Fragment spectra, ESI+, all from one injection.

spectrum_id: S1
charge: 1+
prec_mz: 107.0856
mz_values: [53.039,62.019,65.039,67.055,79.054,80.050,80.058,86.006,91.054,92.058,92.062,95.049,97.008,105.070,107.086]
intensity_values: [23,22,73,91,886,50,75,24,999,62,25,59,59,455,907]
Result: Ion formula C8H11+; adduct and structure open. tR 56 s.
Candidates for C8H12O [M+H-H2O]+, with the chance of each: 2,5-dimethylcyclohexa-2,4-dien-1-ol, CC1=CC=C(C)C(O)C1: 0.07 | 1,5-dimethylcyclohexa-2,4-dien-1-ol, CC1=CC=CC(C)(O)C1: 0.06 | 1,4-dimethylcyclohexa-2,4-dien-1-ol, CC1=CCC(C)(O)C=C1: 0.05 | not listed: 0.82

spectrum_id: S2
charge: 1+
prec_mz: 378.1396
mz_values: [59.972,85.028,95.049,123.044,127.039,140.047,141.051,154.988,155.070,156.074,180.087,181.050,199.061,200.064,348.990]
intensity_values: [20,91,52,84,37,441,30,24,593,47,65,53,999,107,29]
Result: Glucosyringic acid, COc1cc(C(=O)O)cc(OC)c1OC1OC(CO)C(O)C(O)C1O or a close isomer (C15H20O10, [M+NH4]+). Class: Tannins. tR 57 s.
Candidates for C15H20O10 [M+NH4]+, with the chance of each: Glucosyringic acid, COc1cc(C(=O)O)cc(OC)c1OC1OC(CO)C(O)C(O)C1O: 0.40 | Benzoic acid + 1O, 2MeO, O-Hex, COc1cc(C(=O)OC2OC(CO)C(O)C(O)C2O)cc(OC)c1O: 0.12 | not listed: 0.48

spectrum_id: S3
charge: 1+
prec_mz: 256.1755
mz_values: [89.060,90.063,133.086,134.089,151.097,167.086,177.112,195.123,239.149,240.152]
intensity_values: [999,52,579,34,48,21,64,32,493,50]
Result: pentaethylene glycol, OCCOCCOCCOCCOCCO; C10H22O6, [M+NH4]+. No standard was run. tR 57 s.
Candidates for C10H22O6 [M+NH4]+, with the chance of each: pentaethylene glycol, OCCOCCOCCOCCOCCO: 0.91 | not listed: 0.09

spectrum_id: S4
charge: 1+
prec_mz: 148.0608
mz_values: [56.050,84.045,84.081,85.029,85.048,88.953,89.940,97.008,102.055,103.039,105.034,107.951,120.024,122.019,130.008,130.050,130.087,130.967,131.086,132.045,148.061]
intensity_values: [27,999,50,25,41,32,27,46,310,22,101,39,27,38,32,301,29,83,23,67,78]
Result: glutamic acid, NC(CCC(=O)O)C(=O)O; C5H9NO4, [M+H]+. No standard was run. tR 59 s.
Candidates for C5H9NO4 [M+H]+, with the chance of each: glutamic acid, NC(CCC(=O)O)C(=O)O: 0.91 | not listed: 0.09

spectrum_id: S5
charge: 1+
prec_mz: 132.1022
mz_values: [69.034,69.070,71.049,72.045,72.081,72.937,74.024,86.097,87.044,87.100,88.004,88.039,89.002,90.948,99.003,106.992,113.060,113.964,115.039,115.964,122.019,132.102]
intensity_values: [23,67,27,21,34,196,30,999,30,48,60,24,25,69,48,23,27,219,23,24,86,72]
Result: C6H14NO2+; most likely C6H13NO2 as [M+H]+. No structure assigned. Class: Carboxylic acids and derivatives. tR 59 s.
Candidates for C6H13NO2 [M+H]+, with the chance of each: Leucine, CC(C)CC(N)C(=O)O: 0.22 | Isoleucine, CCC(C)C(N)C(=O)O: 0.12 | Norleucine, CCCCC(N)C(=O)O: 0.05 | not listed: 0.61

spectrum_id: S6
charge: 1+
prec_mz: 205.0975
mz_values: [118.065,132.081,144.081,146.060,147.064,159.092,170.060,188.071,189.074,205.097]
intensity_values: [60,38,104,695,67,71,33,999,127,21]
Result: Level 2: Tryptophan | C11H12N2O2 | [M+H]+ | NC(Cc1c[nH]c2ccccc12)C(=O)O Ambiguous: O=C(O)CNCc1c[nH]c2ccccc12 fits too. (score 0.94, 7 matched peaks). tR 60 s.

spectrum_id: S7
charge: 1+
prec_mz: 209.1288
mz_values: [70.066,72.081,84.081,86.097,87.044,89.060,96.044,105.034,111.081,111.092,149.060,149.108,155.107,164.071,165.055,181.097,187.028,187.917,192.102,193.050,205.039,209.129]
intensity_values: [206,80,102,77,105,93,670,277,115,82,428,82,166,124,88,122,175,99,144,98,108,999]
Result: Tentative composition C11H17N2O2+. tR 60 s.

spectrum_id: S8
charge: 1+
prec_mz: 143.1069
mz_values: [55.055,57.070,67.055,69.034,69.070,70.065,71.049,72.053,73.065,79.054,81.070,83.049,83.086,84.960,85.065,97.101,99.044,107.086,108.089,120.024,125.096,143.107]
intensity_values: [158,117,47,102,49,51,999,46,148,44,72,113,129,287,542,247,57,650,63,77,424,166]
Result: Ion formula C8H15O2+; adduct and structure open. tR 63 s.

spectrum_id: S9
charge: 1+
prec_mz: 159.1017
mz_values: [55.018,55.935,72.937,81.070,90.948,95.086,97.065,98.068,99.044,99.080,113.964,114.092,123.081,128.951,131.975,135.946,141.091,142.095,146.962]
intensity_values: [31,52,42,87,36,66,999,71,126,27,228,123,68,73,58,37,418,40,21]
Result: C8H15O3+; most likely C8H14O3 as [M+H]+. No structure assigned. tR 67 s.

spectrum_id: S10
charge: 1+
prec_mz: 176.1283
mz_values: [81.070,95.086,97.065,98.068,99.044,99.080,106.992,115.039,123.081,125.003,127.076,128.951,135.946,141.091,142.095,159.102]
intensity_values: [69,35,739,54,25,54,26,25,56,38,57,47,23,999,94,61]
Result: C8H18NO3+; most likely C8H14O3 as [M+NH4]+. No structure assigned. tR 68 s.
Candidates for C8H14O3 [M+NH4]+, with the chance of each: 5-ethyl-5-[(1R)-1-hydroxyethyl]oxolan-2-one, CCC1(C(C)O)CCC(=O)O1: 0.05 | 4-ethyl-5-oxohexanoic acid, CCC(CCC(=O)O)C(C)=O: 0.05 | 6-(1-hydroxyethyl)-5-methyloxan-2-one, CC(O)C1OC(=O)CCC1C: 0.04 | not listed: 0.86

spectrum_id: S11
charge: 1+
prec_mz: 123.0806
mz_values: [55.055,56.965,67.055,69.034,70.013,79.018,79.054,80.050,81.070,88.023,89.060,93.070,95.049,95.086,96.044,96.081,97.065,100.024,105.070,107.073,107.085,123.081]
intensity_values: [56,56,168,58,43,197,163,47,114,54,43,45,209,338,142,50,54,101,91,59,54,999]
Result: Ion formula C8H11O+; adduct and structure open. Possibly formed in the source. tR 68 s.

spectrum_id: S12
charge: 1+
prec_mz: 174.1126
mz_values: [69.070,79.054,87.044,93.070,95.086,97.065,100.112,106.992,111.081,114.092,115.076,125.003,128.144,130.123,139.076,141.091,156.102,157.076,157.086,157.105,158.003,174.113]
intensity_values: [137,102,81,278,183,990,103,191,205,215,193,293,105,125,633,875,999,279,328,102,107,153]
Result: Ion formula C8H16NO3+; adduct and structure open. tR 72 s.

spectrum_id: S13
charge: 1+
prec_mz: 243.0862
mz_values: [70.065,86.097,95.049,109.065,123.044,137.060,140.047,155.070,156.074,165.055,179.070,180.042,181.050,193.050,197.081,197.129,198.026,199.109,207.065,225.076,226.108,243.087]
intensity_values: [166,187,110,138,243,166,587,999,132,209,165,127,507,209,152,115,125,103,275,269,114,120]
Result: Level 4: C11H14O6 | [M+H]+. tR 74 s.

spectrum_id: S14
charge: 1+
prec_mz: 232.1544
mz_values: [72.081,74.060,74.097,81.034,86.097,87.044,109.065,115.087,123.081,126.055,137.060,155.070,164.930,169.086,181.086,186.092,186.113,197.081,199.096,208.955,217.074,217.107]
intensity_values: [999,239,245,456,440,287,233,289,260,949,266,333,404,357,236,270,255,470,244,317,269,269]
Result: Ion formula C11H22NO4+; adduct and structure open. tR 74 s.

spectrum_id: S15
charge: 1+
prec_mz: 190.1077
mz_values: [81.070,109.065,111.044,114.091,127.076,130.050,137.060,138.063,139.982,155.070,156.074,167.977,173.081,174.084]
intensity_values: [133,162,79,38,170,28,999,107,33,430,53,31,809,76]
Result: Ion formula C8H16NO4+; adduct and structure open. tR 82 s.

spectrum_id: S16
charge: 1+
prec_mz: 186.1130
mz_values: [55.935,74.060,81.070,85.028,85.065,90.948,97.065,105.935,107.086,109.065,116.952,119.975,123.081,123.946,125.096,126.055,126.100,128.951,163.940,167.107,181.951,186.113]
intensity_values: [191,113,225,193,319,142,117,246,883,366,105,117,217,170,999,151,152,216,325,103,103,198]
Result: Ion formula C9H16NO3+; adduct and structure open. tR 83 s.

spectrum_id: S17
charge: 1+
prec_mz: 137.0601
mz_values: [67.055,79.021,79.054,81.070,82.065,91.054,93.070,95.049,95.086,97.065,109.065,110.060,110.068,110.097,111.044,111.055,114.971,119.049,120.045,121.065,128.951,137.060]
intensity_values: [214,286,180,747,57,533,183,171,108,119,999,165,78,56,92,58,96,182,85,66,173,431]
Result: Ion formula C8H9O2+; adduct and structure open. tR 84 s.

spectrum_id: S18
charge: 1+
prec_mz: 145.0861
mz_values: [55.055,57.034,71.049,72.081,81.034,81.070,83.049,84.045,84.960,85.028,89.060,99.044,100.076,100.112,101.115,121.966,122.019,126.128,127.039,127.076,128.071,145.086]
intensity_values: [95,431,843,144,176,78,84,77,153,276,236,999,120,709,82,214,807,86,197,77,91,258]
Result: C7H13O3+; most likely C7H12O3 as [M+H]+. No structure assigned. tR 85 s.

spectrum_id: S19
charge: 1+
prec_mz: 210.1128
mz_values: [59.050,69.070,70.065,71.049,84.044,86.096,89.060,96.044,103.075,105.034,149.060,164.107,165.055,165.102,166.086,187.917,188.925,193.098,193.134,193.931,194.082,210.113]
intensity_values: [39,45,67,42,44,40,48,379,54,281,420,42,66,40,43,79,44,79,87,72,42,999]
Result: Ion formula C11H16NO3+; adduct and structure open. tR 94 s.

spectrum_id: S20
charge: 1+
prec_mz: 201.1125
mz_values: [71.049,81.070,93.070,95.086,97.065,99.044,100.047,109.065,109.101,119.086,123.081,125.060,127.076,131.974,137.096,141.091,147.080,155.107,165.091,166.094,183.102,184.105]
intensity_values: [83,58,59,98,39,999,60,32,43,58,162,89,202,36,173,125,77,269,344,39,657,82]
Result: Ion formula C10H17O4+; adduct and structure open. tR 96 s.

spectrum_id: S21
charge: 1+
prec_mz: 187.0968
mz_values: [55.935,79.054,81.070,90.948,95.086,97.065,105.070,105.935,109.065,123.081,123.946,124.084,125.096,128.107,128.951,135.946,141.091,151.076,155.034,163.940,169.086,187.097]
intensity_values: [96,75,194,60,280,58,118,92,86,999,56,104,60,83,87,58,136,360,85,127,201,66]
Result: Ion formula C9H15O4+; adduct and structure open. tR 101 s.

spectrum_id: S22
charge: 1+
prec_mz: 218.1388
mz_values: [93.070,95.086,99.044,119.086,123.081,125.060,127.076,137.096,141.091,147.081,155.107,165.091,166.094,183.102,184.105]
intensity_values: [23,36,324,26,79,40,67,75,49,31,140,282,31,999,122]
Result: C10H20NO4+; most likely C10H16O4 as [M+NH4]+. No structure assigned. tR 104 s.
Candidates for C10H16O4 [M+NH4]+, with the chance of each: 6,9-dioxo-decanoic acid, CC(=O)CCC(=O)CCCCC(=O)O: 0.18 | not listed: 0.82

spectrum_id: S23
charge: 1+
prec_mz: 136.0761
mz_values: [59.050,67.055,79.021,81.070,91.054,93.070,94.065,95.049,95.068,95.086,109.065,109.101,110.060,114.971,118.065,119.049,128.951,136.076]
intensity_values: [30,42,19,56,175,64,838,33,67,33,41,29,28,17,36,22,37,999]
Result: Ion formula C8H10NO+; adduct and structure open. tR 107 s.

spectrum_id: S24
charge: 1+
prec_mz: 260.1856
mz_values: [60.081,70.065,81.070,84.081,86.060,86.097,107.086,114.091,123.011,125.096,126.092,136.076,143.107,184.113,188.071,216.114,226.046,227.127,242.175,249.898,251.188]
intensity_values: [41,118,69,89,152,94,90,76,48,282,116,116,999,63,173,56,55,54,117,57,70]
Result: Ion formula C13H26NO4+; adduct and structure open. tR 109 s.

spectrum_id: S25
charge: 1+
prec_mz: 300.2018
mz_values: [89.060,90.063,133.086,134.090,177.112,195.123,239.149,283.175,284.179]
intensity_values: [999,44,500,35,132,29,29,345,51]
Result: Hexaethylene glycol, OCCOCCOCCOCCOCCOCCO; C12H26O7, [M+NH4]+. No standard was run. tR 113 s.
Candidates for C12H26O7 [M+NH4]+, with the chance of each: Hexaethylene glycol, OCCOCCOCCOCCOCCOCCO: 0.94 | not listed: 0.06

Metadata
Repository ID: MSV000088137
